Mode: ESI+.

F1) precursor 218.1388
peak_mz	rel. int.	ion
184.1051	12
183.1019	100	C10H15O3+
172.9520	8
172.9429	6
167.1068	7
165.0911	25	C10H13O2+
159.1167	4
157.7994	3
155.1069	19	C9H15O2+
154.9423	7
147.0807	7	C10H11O+
141.0913	5	C8H13O2+
137.0965	10	C9H13O+
127.0757	5	C7H11O2+
123.0805	7	C8H11O+
119.0858	4
99.0441	28	C5H7O2+
95.0855	4
93.0698	5	C7H9+
87.0442	4	C4H7O2+
81.0700	7	C6H9+
72.0810	4
-> C10H20NO4+; most likely C10H16O4 as [M+NH4]+. No structure assigned. Confidence 0.96. Retention time: 1.5 min.
Possible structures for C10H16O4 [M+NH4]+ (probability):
  6,9-dioxo-decanoic acid, CC(=O)CCC(=O)CCCCC(=O)O (0.17)
  other (0.83)

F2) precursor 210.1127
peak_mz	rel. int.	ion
210.1127	100	C11H16NO3+ precursor
193.9307	8
193.0975	6
187.9161	5
175.0867	5
170.9140	6
149.0598	67	C9H9O2+
105.0337	39	C7H5O+
101.9419	4
98.0600	5	C5H8NO+
96.0444	29	C5H6NO+
87.0440	8	C4H7O2+
86.0966	5	C5H12N+
70.0654	10	C4H8N+
69.0702	6	C5H9+
59.0495	4	C3H7O+
-> Composition C11H16NO3+; not identified further. Confidence 0.96. Retention time: 1.6 min.
Possible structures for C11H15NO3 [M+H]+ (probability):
  N,N-bis(2-hydroxyethyl)benzamide, O=C(c1ccccc1)N(CCO)CCO (0.22)
  other (0.78)

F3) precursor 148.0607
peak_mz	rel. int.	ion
148.0606	8	C5H10NO4+ precursor
132.0038	6
130.9667	31
130.0502	29	C5H8NO3+
130.0082	10
125.9614	5
122.0193	13
121.0285	5
120.0812	5
120.0238	9
107.9505	20
107.0855	4
105.0336	28
102.0550	25	C4H8NO2+
97.0077	15
89.9399	16
88.9525	8
88.0394	7	C3H6NO2+
85.0478	4
84.0445	100	C4H6NO+
73.0650	8	C4H9O+
59.0496	6	C3H7O+
-> [M+H]+ of C5H9NO4: glutamic acid, NC(CCC(=O)O)C(=O)O. Class: Carboxylic acids and derivatives. Confidence 0.92. Retention time: 1.6 min.
Possible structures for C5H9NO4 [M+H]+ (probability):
  glutamic acid, NC(CCC(=O)O)C(=O)O (0.92)
  other (0.08)

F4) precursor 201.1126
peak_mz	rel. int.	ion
184.1054	9
183.1018	69	C10H15O3+
165.0911	33	C10H13O2+
159.9694	10
155.9749	9
155.1068	28	C9H15O2+
147.0810	9	C10H11O+
141.0915	9	C8H13O2+
137.0963	21	C9H13O+
132.9700	9
131.9746	25
128.1437	9
127.0755	20	C7H11O2+
125.0598	13	C7H9O2+
123.0806	23	C8H11O+
119.0858	8	C9H11+
115.9796	7
99.0440	100	C5H7O2+
97.0650	7	C6H9O+
95.0856	11	C7H11+
93.0699	6	C7H9+
71.0495	9	C4H7O+
-> Composition C10H17O4+; not identified further. Confidence 1.00. Retention time: 1.6 min.

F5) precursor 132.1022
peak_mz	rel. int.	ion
132.1021	3	C6H14NO2+ precursor
125.0027	4
122.0194	14
113.9638	29
108.9584	1
106.9920	3
99.0032	6
97.0075	3
90.9476	10
90.9033	2
88.0394	2
88.0215	2
87.0998	6
87.0441	2
86.0965	100	C5H12N+
86.0600	3
84.0444	1
78.9972	1
72.9374	36
72.0810	3
69.0702	5	C5H9+
69.0338	2
-> C6H14NO2+; most likely C6H13NO2 as [M+H]+. No structure assigned. Class: Carboxylic acids and derivatives. Confidence 0.99. Retention time: 1.7 min.
Possible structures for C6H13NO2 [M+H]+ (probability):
  Leucine, CC(C)CC(N)C(=O)O (0.23)
  Isoleucine, CCC(C)C(N)C(=O)O (0.12)
  Norleucine, CCCCC(N)C(=O)O (0.05)
  other (0.60)

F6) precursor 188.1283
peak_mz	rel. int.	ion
188.1282	10	C9H18NO3+ precursor
171.1379	6
171.1018	6	C9H15O3+
162.0548	34
153.0911	13	C9H13O2+
151.0758	6
147.0251	7
142.1229	52	C8H16NO+
127.0756	7	C7H11O2+
126.0994	6
125.0962	19	C8H13O+
123.0806	16	C8H11O+
115.1118	34	C7H15O+
111.0805	14	C7H11O+
99.0804	28	C6H11O+
97.1011	23	C7H13+
95.0856	8	C7H11+
91.8896	6
74.0239	100	C2H4NO2+
72.0809	6	C4H10N+
71.0858	17	C5H11+
55.0547	9	C4H7+
-> C9H18NO3+; most likely C9H17NO3 as [M+H]+. No structure assigned. Class: Carboxylic acids and derivatives. Confidence 0.89. Retention time: 1.7 min.
Possible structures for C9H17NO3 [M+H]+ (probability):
  2-amino-4-oxononanoic acid, CCCCCC(=O)CC(N)C(=O)O (0.41)
  other (0.59)

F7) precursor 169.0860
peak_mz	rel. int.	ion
169.0861	14	C9H13O3+ precursor
155.0339	9
151.0756	19	C9H11O2+
146.0301	18
141.0551	16	C7H9O3+
128.0195	24
127.0757	13	C7H11O2+
125.1076	11
125.0600	11	C7H9O2+
124.0842	9
123.0806	68	C8H11O+
111.0806	13	C7H11O+
111.0441	49	C6H7O2+
109.0649	100	C7H9O+
109.0286	15	C6H5O2+
107.0854	10	C8H11+
105.0700	10	C8H9+
100.1121	12
95.0856	19	C7H11+
89.0598	14	C4H9O2+
81.0700	49	C6H9+
79.0544	9	C6H7+
-> C9H13O3+; most likely C9H12O3 as [M+H]+. No structure assigned. Confidence 0.80. Retention time: 1.8 min.
Possible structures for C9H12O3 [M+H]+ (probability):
  3-methyl-2-(3-oxobutyl)-2H-furan-5-one, CC(=O)CCC1OC(=O)C=C1C (0.13)
  3,5-dimethyl-5-(2-oxopropyl)furan-2-one, CC(=O)CC1(C)C=C(C)C(=O)O1 (0.05)
  CC(=O)CCC1=C(C)COC1=O (in silico) (0.04)
  other (0.78)

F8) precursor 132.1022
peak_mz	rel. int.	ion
132.1022	4	C6H14NO2+ precursor
125.0027	4
122.0194	11
115.9642	2
114.0552	1
113.9638	25
106.9920	4
105.0700	1
99.0033	6
97.0076	3
90.9477	10
90.9032	2
88.0758	2
88.0043	4
87.0999	5
86.0965	100	C5H12N+
86.0602	2
73.0650	4	C4H9O+
72.9374	30
72.0811	3
69.0702	4
69.0339	2
-> C6H14NO2+; most likely C6H13NO2 as [M+H]+. No structure assigned. Class: Carboxylic acids and derivatives. Confidence 0.98. Retention time: 1.9 min.
Possible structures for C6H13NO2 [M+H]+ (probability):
  Leucine, CC(C)CC(N)C(=O)O (0.23)
  Isoleucine, CCC(C)C(N)C(=O)O (0.12)
  Norleucine, CCCCC(N)C(=O)O (0.05)
  other (0.60)
